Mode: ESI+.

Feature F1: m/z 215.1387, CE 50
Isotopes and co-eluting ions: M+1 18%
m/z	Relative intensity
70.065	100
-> Composition C10H19N2O3+; not identified further. Possibly formed in the source. (p = 1.00). RT = 11.0 min.
Fragment ions: 70.065 = C4H8N+

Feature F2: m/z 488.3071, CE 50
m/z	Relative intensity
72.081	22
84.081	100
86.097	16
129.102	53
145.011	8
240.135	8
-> Composition C22H42N5O7+; not identified further. (p = 0.99). RT = 11.0 min.
Fragment ions: 240.135 = C11H18N3O3+; 129.102 = C6H13N2O+; 86.097 = C5H12N+; 84.081 = C5H10N+; 72.081 = C4H10N+

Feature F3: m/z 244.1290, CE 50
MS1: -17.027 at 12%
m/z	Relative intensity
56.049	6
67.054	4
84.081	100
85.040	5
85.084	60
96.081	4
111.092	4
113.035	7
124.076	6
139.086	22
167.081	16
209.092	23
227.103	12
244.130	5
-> Composition C10H18N3O4+; not identified further. Class: Carboxylic acids and derivatives. (p = 0.99). RT = 11.0 min.
Fragment ions: 244.130 = C10H18N3O4+ (precursor); 227.103 = C10H15N2O4+ (loss of NH3); 209.092 = C10H13N2O3+ (loss of H2O + NH3); 167.081 = C8H11N2O2+ (loss of C2H7NO2); 139.086 = C7H11N2O+; 124.076 = C7H10NO+; 113.035 = C4H5N2O2+; 111.092 = C6H11N2+; 96.081 = C6H10N+; 85.040 = C3H5N2O+; 84.081 = C5H10N+; 67.054 = C5H7+; 56.049 = C3H6N+

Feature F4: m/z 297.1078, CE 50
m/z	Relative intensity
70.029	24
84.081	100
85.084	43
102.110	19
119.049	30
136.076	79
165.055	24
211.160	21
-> C13H17N2O6+; most likely C13H16N2O6 as [M+H]+. No structure assigned. (p = 0.98). RT = 11.0 min.
Fragment ions: 165.055 = C9H9O3+; 136.076 = C8H10NO+; 119.049 = C8H7O+; 84.081 = C5H10N+; 70.029 = C3H4NO+
Chance of each structure for C13H16N2O6 [M+H]+: Aspartyltyrosine, NC(CC(=O)O)C(=O)NC(Cc1ccc(O)cc1)C(=O)O 43%; NC(CC(=O)NC(Cc1ccc(O)cc1)C(=O)O)C(=O)O 31%; something else 26%

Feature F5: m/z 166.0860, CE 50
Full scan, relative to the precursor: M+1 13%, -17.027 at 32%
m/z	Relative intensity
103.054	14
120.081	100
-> Level 2: Phenylalanine | C9H11NO2 | [M+H]+ | NC(Cc1ccccc1)C(=O)O. RT = 11.0 min.
Fragment ions: 120.081 = C8H10N+ (loss of CH2O2); 103.054 = C8H7+ (loss of CH5NO2)

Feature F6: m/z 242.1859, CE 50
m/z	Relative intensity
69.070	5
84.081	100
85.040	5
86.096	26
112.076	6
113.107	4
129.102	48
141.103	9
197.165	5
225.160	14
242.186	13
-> C12H24N3O2+; most likely C12H23N3O2 as [M+H]+. No structure assigned. (p = 0.77). RT = 11.0 min.
Fragment ions: 242.186 = C12H24N3O2+ (precursor); 225.160 = C12H21N2O2+ (loss of NH3); 197.165 = C11H21N2O+ (loss of CH3NO); 141.103 = C7H13N2O+; 129.102 = C6H13N2O+; 113.107 = C6H13N2+; 112.076 = C6H10NO+; 86.096 = C5H12N+; 85.040 = C3H5N2O+; 84.081 = C5H10N+; 69.070 = C5H9+
Chance of each structure for C12H23N3O2 [M+H]+: 3-(4-aminobutyl)-6-(2-methylpropyl)piperazine-2,5-dione, CC(C)CC1NC(=O)C(CCCCN)NC1=O 24%; 3-(4-aminobutyl)-6-[(2S)-butan-2-yl]piperazine-2,5-dione, CCC(C)C1NC(=O)C(CCCCN)NC1=O (in silico) 4%; something else 72%

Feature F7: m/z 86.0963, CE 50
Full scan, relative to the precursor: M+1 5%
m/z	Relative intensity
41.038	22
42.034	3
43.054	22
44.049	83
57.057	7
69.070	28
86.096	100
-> Composition C5H12N+; not identified further. Possibly formed in the source. (p = 1.00). RT = 11.0 min.
Fragment ions: 86.096 = C5H12N+ (precursor); 69.070 = C5H9+ (loss of NH3); 44.049 = C2H6N+ (loss of C3H6); 43.054 = C3H7+ (loss of C2H5N); 42.034 = C2H4N+ (loss of C3H8); 41.038 = C3H5+ (loss of C2H7N)

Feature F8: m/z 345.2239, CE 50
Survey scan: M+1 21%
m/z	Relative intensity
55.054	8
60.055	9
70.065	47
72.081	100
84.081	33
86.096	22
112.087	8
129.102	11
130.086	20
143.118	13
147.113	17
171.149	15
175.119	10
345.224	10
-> C14H29N6O4+; most likely C14H28N6O4 as [M+H]+. No structure assigned. (p = 0.95). RT = 11.0 min.
Fragment ions: 345.224 = C14H29N6O4+ (precursor); 175.119 = C6H15N4O2+; 171.149 = C9H19N2O+; 147.113 = C6H15N2O2+; 143.118 = C7H15N2O+; 130.086 = C6H12NO2+; 129.102 = C6H13N2O+; 112.087 = C5H10N3+; 86.096 = C5H12N+; 84.081 = C5H10N+; 72.081 = C4H10N+; 70.065 = C4H8N+; 55.054 = C4H7+

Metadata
Species: Escherichia coli
Instrument: Thermo Orbitrap Exploris 240
Strain: clinical isolate
Treatment: untreated growth control
Material: culture supernatant
Time: 4 h
Study: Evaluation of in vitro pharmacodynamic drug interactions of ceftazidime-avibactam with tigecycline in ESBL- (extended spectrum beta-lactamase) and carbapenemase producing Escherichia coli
